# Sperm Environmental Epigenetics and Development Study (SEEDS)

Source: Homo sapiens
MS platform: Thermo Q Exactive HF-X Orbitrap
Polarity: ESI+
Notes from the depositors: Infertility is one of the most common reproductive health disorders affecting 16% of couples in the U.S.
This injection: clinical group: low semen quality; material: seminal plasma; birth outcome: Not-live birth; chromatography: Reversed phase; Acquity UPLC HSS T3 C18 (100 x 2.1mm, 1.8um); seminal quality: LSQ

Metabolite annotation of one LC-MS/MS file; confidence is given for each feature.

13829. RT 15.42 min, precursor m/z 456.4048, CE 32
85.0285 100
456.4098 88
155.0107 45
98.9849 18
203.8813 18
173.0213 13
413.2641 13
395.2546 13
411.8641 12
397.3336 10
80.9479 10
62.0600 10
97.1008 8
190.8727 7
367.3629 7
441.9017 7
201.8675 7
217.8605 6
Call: [M+H]+ of CAR 20:0, C27H53NO4 (rule-based lipid annotation). Branching and the place of the chain on the backbone are not determined.

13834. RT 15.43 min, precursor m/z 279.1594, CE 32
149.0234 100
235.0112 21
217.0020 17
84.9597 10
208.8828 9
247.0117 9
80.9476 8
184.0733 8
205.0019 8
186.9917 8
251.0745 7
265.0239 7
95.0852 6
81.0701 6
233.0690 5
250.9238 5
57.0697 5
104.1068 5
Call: The ion is C16H23O4+. (p = 0.99).
Ranked candidates for C16H22O4 [M+H]+: Dibutyl phthalate, CCCCOC(=O)c1ccccc1C(=O)OCCCC 0.26 | O=C1CCC2(CC1)OOC1(O2)C2CC3CC(C2)CC1C3 0.08 | Diisobutyl phthalate, CC(C)COC(=O)c1ccccc1C(=O)OCC(C)C 0.07 | something else 0.59

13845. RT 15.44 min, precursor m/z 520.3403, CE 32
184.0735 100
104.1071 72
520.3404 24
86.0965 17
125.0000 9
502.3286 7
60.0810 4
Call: Fragment formulas: 502.3286 C26H49NO6P+, 184.0735 C5H15NO4P+, 125.0000 C2H6O4P+, 104.1071 C5H14NO+, 86.0965 C5H12N+, 60.0810 C3H10N+. Lipid: LPC 18:2 (C26H50NO7P, [M+H]+). The chain is known only by its carbons and double bonds.

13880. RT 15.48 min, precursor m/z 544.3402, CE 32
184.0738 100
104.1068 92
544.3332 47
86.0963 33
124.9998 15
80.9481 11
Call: Assigned ions: 184.0738 C5H15NO4P+, 124.9998 C2H6O4P+, 104.1068 C5H14NO+, 86.0963 C5H12N+. Lipid: LPC 20:4 (C28H50NO7P, [M+H]+).

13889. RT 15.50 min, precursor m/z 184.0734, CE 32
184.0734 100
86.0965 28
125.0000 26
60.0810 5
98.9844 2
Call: Peaks explained: 125.0000 C2H6O4P+, 98.9844 H4O4P+, 86.0965 C5H12N+, 60.0810 C3H10N+. The ion is C5H15NO4P+. (p = 1.00)

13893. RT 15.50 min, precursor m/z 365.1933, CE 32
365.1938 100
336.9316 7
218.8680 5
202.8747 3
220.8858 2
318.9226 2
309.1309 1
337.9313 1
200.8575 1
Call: No annotation.

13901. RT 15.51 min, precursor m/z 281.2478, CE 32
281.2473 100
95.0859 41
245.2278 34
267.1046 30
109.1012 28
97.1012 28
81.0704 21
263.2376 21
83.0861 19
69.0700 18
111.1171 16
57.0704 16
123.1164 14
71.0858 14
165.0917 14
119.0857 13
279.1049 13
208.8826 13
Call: The ion is C18H33O2+. (p = 1.00)

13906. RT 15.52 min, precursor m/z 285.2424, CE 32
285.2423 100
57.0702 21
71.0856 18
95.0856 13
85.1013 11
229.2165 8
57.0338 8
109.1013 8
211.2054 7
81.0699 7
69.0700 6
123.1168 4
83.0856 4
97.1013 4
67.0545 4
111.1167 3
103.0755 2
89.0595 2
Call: Peaks explained: 71.0856 C5H11+, 57.0702 C4H9+. The ion is C17H33O3+. Likely class: Glycerolipids. (p = 1.00)

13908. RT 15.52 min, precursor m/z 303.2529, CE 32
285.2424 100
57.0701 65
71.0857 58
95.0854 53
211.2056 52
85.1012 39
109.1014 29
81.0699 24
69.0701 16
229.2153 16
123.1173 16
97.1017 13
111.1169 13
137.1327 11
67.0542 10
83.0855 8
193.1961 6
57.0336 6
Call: Main product ions: 285.2424 C17H33O3+, 211.2056 C14H27O+, 95.0854 C7H11+, 85.1012 C6H13+, 71.0857 C5H11+, 57.0701 C4H9+. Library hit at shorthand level: MG 14:0 | C17H34O4 | [M+H]+. The spectrum gives chain length, not branching or attachment site.

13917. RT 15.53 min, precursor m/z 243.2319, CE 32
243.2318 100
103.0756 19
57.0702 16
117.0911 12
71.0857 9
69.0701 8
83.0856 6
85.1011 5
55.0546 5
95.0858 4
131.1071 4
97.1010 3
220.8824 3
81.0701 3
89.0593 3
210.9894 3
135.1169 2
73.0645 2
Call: Peaks explained: 117.0911 C6H13O2+, 103.0756 C5H11O2+, 57.0702 C4H9+. The ion is C15H31O2+. Likely class: Fatty Acyls. (p = 1.00)

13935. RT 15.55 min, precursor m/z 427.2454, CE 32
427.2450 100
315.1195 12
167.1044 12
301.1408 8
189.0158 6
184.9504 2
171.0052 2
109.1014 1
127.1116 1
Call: C24H36NaO5+; most likely C24H36O5 as [M+Na]+. No structure assigned. Likely class: Benzene and substituted derivatives. (p = 0.98).
Ranked candidates for C24H36O5 [M+Na]+: CCCCC(CC)COC(=O)c1ccccc1C(=O)OCC(CC)CCC(C)=O (in silico) 0.08 | 2-O-octanoyl 1-O-octyl benzene-1,2-dicarboxylate, CCCCCCCCOC(=O)c1ccccc1C(=O)OC(=O)CCCCCCC 0.05 | something else 0.87

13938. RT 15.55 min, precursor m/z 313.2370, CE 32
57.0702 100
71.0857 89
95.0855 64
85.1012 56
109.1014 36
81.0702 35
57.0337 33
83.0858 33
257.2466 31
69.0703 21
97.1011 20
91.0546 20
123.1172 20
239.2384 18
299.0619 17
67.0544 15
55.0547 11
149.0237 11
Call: Assigned ions: 109.1014 C8H13+, 95.0855 C7H11+, 85.1012 C6H13+, 81.0702 C6H9+, 71.0857 C5H11+, 57.0702 C4H9+. The ion is C18H33O4+. (p = 0.95)

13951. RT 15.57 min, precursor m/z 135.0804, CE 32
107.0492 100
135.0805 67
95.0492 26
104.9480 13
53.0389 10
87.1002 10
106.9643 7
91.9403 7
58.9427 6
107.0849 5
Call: The ion is C9H11O+. (p = 0.99)

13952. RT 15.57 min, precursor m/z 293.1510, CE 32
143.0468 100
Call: The ion is C18H22NaO2+. This ion alone may not settle the call. (p = 0.98)

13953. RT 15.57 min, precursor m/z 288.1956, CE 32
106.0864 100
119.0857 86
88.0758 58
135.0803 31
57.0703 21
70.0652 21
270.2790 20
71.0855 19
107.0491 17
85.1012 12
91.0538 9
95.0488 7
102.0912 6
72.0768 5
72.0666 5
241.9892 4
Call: Assigned ions: 135.0803 C9H11O+, 119.0857 C9H11+, 57.0703 C4H9+. The ion is C18H26NO2+. (p = 1.00)

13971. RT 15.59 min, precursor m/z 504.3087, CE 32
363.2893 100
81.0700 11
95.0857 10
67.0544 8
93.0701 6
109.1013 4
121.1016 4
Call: Assigned ions: 363.2893 C23H39O3+, 109.1013 C8H13+, 95.0857 C7H11+, 93.0701 C7H9+, 81.0700 C6H9+, 67.0544 C5H7+. Level 3: LPE 20:3 | C25H46NO7P | [M+H]+.

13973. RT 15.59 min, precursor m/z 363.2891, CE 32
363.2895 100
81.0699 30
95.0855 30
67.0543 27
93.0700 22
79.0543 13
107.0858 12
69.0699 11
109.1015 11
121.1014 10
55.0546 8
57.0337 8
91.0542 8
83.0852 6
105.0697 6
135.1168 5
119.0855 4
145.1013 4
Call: Peaks explained: 95.0855 C7H11+, 81.0699 C6H9+. The ion is C23H39O3+. (p = 1.00)

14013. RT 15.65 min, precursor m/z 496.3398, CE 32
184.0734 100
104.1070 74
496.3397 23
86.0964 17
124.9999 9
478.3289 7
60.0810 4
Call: Fragments are those of a lysophosphatidylcholine. Mass fits LPC 16:0, C24H50NO7P, as [M+H]+. The spectrum gives chain length, not branching or attachment site.

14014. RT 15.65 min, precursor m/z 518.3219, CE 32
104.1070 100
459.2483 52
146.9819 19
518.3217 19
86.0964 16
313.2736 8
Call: LPC 16:0, C24H50NO7P, [M+Na]+ (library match). The spectrum gives chain length, not branching or attachment site.

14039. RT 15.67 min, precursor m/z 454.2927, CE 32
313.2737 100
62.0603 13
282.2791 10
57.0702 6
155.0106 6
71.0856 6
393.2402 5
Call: Main product ions: 313.2737 C19H37O3+, 282.2791 C18H36NO+, 62.0603 C2H8NO+, 57.0702 C4H9+. Lipid: LPE 16:0 (C21H44NO7P, [M+H]+). Branching and the place of the chain on the backbone are not determined.

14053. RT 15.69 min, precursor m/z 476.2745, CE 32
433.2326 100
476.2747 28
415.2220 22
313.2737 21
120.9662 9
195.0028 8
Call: Lipid LPE 16:0 (C21H44NO7P, [M+Na]+), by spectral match. Class: lysophosphatidylethanolamine.

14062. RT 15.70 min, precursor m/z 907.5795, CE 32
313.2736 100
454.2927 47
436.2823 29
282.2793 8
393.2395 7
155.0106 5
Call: The ion is C42H89N2O14P2+. Likely class: Glycerophospholipids. (p = 0.99)

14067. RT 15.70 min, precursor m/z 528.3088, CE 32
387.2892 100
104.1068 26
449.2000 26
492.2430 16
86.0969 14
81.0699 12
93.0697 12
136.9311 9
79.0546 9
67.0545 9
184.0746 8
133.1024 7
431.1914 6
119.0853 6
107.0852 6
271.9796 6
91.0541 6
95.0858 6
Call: The ion is C27H47NO7P+. Likely class: Glycerophospholipids. (p = 0.99)

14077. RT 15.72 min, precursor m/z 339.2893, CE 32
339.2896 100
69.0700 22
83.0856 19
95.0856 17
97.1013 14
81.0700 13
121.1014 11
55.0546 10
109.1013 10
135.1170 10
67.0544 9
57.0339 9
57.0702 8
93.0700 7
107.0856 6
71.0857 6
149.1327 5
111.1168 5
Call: Main product ions: 95.0856 C7H11+, 83.0856 C6H11+, 69.0700 C5H9+. The ion is C21H39O3+. Likely class: Glycerolipids. (p = 1.00)

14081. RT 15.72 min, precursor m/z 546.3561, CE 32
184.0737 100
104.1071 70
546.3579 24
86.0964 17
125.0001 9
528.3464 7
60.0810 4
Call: lysophosphatidylcholine; LPC 20:3; C28H52NO7P; [M+H]+.

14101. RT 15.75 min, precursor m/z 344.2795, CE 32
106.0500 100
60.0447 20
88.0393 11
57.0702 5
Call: Putatively Ser-C16:0 (C19H37NO4, [M+H]+): CCCCCCCCCCCCCCCC(=O)NC(CO)C(=O)O The spectrum does not place double bonds or branches.

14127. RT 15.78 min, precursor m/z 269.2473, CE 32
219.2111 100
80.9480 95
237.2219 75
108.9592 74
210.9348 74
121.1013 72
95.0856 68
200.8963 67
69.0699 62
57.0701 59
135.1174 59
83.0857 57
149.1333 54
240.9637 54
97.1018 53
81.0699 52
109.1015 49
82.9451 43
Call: The ion is C17H33O2+. (p = 0.98)

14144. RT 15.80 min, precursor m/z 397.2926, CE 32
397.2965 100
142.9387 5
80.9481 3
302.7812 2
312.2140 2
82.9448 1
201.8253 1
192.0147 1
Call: Not annotated.

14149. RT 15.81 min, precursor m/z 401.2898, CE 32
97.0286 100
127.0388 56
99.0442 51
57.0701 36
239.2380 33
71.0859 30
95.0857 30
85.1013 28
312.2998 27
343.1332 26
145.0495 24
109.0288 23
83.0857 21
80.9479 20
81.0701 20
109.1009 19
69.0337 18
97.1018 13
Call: The ion is C22H41O6+. (p = 1.00)
